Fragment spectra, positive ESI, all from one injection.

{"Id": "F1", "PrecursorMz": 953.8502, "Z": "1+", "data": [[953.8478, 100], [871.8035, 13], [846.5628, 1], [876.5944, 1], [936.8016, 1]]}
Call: Tentative composition C60H114NaO6+. RT 11.5 min.
Assigned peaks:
  871.8035 C55H108NaO5+ loss of C5H6O
  953.8478 precursor

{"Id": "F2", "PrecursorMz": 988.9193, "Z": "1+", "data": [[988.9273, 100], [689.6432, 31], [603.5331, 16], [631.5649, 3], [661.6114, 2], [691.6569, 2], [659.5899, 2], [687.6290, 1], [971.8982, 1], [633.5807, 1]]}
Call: Tentative composition C63H122NO6+. RT 11.7 min.
Assigned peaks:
  603.5331 C39H71O4+
  631.5649 C41H75O4+
  661.6114 C43H81O4+
  687.6290 C45H83O4+
  689.6432 C45H85O4+
  691.6569 C45H87O4+
  971.8982 C63H119O6+ loss of NH3
  988.9273 precursor

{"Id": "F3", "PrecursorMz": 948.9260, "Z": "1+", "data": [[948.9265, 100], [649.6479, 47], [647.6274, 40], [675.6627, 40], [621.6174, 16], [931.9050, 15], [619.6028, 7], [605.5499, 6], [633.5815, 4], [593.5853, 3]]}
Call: Tentative composition C61H122NO5+. RT 12.2 min.
Assigned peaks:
  593.5853 C39H77O3+
  619.6028 C41H79O3+
  621.6174 C41H81O3+
  649.6479 C43H85O3+
  675.6627 C45H87O3+
  931.9050 C61H119O5+ loss of NH3
  948.9265 precursor

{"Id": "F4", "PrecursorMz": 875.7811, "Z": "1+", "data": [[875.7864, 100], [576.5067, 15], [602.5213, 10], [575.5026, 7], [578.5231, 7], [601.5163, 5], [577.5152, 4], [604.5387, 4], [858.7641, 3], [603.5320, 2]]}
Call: Formula only (level 4): C54H99NO6, [M+NH4]+. RT 12.3 min.

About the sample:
Species: Mus musculus
Treatment: control diet
Time: 16 weeks of age
Strain: C57BL/6
Material: plasma
Study: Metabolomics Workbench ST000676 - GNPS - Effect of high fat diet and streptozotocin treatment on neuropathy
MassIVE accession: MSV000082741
